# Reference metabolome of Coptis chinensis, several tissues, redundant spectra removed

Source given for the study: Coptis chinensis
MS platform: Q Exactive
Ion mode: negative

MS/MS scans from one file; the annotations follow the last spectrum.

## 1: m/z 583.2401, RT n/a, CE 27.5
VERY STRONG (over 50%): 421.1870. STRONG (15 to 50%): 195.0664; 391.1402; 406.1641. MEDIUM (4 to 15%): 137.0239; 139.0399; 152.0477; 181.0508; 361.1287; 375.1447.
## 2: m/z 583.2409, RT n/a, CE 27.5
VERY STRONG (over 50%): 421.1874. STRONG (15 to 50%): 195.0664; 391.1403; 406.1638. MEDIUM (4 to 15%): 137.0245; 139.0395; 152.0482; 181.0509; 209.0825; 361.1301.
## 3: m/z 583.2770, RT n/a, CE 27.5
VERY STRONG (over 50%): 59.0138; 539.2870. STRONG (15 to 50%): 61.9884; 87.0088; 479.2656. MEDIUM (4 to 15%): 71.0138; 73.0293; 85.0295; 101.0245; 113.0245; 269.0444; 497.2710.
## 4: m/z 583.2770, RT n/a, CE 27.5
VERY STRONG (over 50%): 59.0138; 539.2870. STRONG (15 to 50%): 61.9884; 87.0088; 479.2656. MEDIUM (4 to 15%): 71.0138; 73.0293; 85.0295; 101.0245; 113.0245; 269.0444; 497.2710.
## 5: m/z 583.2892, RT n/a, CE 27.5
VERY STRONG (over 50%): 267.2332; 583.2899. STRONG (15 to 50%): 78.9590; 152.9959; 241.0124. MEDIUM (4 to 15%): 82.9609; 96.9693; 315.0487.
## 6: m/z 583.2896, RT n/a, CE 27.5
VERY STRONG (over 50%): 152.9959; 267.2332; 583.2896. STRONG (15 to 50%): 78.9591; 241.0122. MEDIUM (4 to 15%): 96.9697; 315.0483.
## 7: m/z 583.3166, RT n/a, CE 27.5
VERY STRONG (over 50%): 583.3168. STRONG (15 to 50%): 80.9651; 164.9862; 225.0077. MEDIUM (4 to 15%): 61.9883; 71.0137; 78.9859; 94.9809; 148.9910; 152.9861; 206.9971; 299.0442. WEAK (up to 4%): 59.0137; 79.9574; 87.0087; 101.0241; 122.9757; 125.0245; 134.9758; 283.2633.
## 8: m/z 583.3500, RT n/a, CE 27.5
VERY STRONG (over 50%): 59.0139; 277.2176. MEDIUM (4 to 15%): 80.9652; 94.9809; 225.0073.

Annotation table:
1 (583.2401): C28H39O13-; most likely C28H40O13 as [M-H]-. No structure assigned.
Annotated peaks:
  421.1870: C22H29O8-
  406.1641: C21H26O8-•
  391.1402: C20H23O8-
  375.1447: C20H23O7-
  361.1287: C19H21O7-
  195.0664: C10H11O4-
  181.0508: C9H9O4-
  139.0399: C7H7O3-
  137.0239: C7H5O3-
2 (583.2409): C28H39O13-; most likely C28H40O13 as [M-H]-. No structure assigned.
Annotated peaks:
  421.1874: C22H29O8-
  406.1638: C21H26O8-•
  391.1403: C20H23O8-
  361.1301: C19H21O7-
  209.0825: C11H13O4-
  195.0664: C10H11O4-
  181.0509: C9H9O4-
  139.0395: C7H7O3-
  137.0245: C7H5O3-
3 (583.2770): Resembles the [M-H]- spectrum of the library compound (C=C1C(OC2OC(CO)C(O)C(O)C2O)CC2C(C)(C)C(O)CCC2(C)C1CCC(C)=CCOC(=O)CC(=O)O, m/z 569.2967); the precursor differs by +O -H2. Likely C29H44O12, observed as [M-H]-. Suggests CH2 oxidized to a carbonyl. The link is tentative.
Annotated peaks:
  539.2870: C28H43O10- (CO2 lost)
  479.2656: C26H39O8-
  113.0245: C5H5O3-
  101.0245: C4H5O3-
  87.0088: C3H3O3-
  85.0295: C4H5O2-
  73.0293: C3H5O2-
  71.0138: C3H3O2-
  59.0138: C2H3O2-
4 (583.2770): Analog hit: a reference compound | C=C1C(OC2OC(CO)C(O)C(O)C2O)CC2C(C)(C)C(O)CCC2(C)C1CCC(C)=CCOC(=O)CC(=O)O | [M-H]- | delta +13.9793 | +O -H2. Formula C29H44O12, [M-H]-. Reads as CH2 oxidized to a carbonyl. The link is tentative.
Annotated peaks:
  539.2870: C28H43O10- (CO2 lost)
  479.2656: C26H39O8-
  113.0245: C5H5O3-
  101.0245: C4H5O3-
  87.0088: C3H3O3-
  85.0295: C4H5O2-
  73.0293: C3H5O2-
  71.0138: C3H3O2-
  59.0138: C2H3O2-
5 (583.2892): Lipid: LPI 17:1 (C26H49O12P, [M-H]-).
Annotated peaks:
  583.2899: C26H48O12P- precursor
  315.0487: C9H16O10P-
  267.2332: C17H31O2-
  241.0124: C6H10O8P-
  152.9959: C3H6O5P-
  96.9693: H2O4P-
  78.9590: O3P-
6 (583.2896): LPI 17:1, C26H49O12P, [M-H]-; lysophosphatidylinositol by its class-specific fragments. Double-bond position and branching are not determined.
Annotated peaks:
  583.2896: C26H48O12P- precursor
  315.0483: C9H16O10P-
  267.2332: C17H31O2-
  241.0122: C6H10O8P-
  152.9959: C3H6O5P-
  96.9697: H2O4P-
  78.9591: O3P-
7 (583.3166): Composition C27H51O11S-; not identified further.
Annotated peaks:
  583.3168: C27H51O11S- precursor
  299.0442: C9H15O9S-
  283.2633: C18H35O2-
  225.0077: C6H9O7S-
  206.9971: C6H7O6S-
  164.9862: C4H5O5S-
  152.9861: C3H5O5S-
  148.9910: C4H5O4S-
  134.9758: C3H3O4S-
  125.0245: C6H5O3-
  122.9757: C2H3O4S-
  101.0241: C4H5O3-
  94.9809: CH3O3S-
  87.0087: C3H3O3-
  80.9651: HO3S-
  78.9859: CH3O2S-
  71.0137: C3H3O2-
  59.0137: C2H3O2-
8 (583.3500): No confident match or formula.
